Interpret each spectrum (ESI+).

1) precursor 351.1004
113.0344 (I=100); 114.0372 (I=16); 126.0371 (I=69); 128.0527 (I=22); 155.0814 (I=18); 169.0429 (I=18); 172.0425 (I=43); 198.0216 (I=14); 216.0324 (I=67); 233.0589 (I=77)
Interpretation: Ion C16H19N2O5S+, likely [M+H]+ of C16H18N2O5S; structure open. RT = 3.7 min.
Chance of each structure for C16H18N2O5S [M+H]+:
- CC1(C)SC(=C(NC(=O)Cc2ccccc2)C(=O)O)NC1C(=O)O 0.11
- CC1=C(C(=O)O)NC(C(NC(=O)Cc2ccccc2)C(=O)O)SC1 (in silico) 0.03
- not listed 0.86
Peak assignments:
- 113.0344 = C4H5N2O2+
- 126.0371 = C6H8NS+
- 128.0527 = C6H10NS+
- 155.0814 = C7H11N2O2+
- 169.0429 = C7H9N2OS+
- 172.0425 = C7H10NO2S+
- 198.0216 = C8H8NO3S+
- 216.0324 = C8H10NO4S+
- 233.0589 = C8H13N2O4S+

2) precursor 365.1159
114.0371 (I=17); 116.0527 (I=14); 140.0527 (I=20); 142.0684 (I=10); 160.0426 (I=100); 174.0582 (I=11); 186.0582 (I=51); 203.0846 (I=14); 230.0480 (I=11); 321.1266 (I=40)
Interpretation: Ion C17H21N2O5S+, likely [M+H]+ of C17H20N2O5S; structure open. RT = 3.7 min.
Peak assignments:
- 114.0371 = C5H8NS+
- 116.0527 = C5H10NS+
- 140.0527 = C7H10NS+
- 142.0684 = C7H12NS+
- 160.0426 = C6H10NO2S+
- 174.0582 = C7H12NO2S+
- 186.0582 = C8H12NO2S+
- 230.0480 = C9H12NO4S+
- 321.1266 = C16H21N2O3S+ loss of CO2

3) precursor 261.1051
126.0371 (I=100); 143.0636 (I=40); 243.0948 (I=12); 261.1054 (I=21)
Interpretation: Ion C14H17N2OS+, likely [M+H]+ of C14H16N2OS; structure open. Class: Benzene and substituted derivatives. RT = 3.8 min.
Peak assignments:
- 126.0371 = C6H8NS+
- 143.0636 = C6H11N2S+
- 243.0948 = C14H15N2S+ loss of H2O
- 261.1054 = precursor

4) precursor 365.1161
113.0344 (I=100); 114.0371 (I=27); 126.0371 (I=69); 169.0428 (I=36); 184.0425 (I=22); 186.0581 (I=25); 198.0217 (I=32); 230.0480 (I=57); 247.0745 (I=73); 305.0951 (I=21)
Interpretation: Ion C17H21N2O5S+, likely [M+H]+ of C17H20N2O5S; structure open. RT = 3.8 min.
Peak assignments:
- 113.0344 = C4H5N2O2+
- 126.0371 = C6H8NS+
- 169.0428 = C7H9N2OS+
- 184.0425 = C8H10NO2S+
- 186.0581 = C8H12NO2S+
- 198.0217 = C8H8NO3S+
- 230.0480 = C9H12NO4S+
- 247.0745 = C9H15N2O4S+
- 305.0951 = C15H17N2O3S+ loss of C2H4O2

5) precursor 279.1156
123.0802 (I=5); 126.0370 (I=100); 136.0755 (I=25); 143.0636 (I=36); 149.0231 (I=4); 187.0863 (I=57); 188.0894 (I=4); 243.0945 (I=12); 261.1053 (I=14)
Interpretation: Best ion formula, uncertain: C14H19N2O2S+. RT = 3.9 min.
Peak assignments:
- 123.0802 = C8H11O+
- 126.0370 = C6H8NS+
- 136.0755 = C8H10NO+
- 143.0636 = C6H11N2S+
- 187.0863 = C11H11N2O+ loss of C3H8OS
- 243.0945 = C14H15N2S+ loss of 2 H2O
- 261.1053 = C14H17N2OS+ loss of H2O

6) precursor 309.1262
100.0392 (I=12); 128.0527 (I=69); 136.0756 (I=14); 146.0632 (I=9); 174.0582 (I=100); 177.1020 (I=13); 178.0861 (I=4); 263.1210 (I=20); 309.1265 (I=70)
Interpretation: Ion formula C15H21N2O3S+; adduct and structure open. Class: Carboxylic acids and derivatives. RT = 3.9 min.
Peak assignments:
- 100.0392 = C4H6NO2+
- 128.0527 = C6H10NS+
- 136.0756 = C8H10NO+
- 146.0632 = C6H12NOS+
- 174.0582 = C7H12NO2S+
- 177.1020 = C10H13N2O+
- 178.0861 = C10H12NO2+
- 263.1210 = C14H19N2OS+ loss of CH2O2
- 309.1265 = precursor

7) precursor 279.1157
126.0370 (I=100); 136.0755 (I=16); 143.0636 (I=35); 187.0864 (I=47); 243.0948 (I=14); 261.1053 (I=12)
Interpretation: Best ion formula, uncertain: C14H19N2O2S+. RT = 4.0 min.
Peak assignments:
- 126.0370 = C6H8NS+
- 136.0755 = C8H10NO+
- 143.0636 = C6H11N2S+
- 187.0864 = C11H11N2O+ loss of C3H8OS
- 243.0948 = C14H15N2S+ loss of 2 H2O
- 261.1053 = C14H17N2OS+ loss of H2O

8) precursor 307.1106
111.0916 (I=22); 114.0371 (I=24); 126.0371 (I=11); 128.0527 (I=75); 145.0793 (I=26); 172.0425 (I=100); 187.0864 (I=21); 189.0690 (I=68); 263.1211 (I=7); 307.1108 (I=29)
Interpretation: Ion C15H19N2O3S+, likely [M+H]+ of C15H18N2O3S; structure open. RT = 4.0 min.
Chance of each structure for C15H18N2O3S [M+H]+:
- CC1(C)SC(CNC(=O)Cc2ccccc2)N=C1C(=O)O (in silico) 0.11
- not listed 0.89
Peak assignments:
- 111.0916 = C6H11N2+
- 114.0371 = C5H8NS+
- 126.0371 = C6H8NS+
- 128.0527 = C6H10NS+
- 145.0793 = C6H13N2S+
- 172.0425 = C7H10NO2S+
- 187.0864 = C11H11N2O+
- 189.0690 = C7H13N2O2S+
- 263.1211 = C14H19N2OS+ loss of CO2
- 307.1108 = precursor

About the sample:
Organism or sample type: Mus musculus
Acquired on: Q Exactive
Material: primary neuronal culture
Method: Q Exactive, C18 reverse phase, ESI positive, data-dependent MS/MS
Extract: methanol-water (1:1), C18 fractions
Dataset: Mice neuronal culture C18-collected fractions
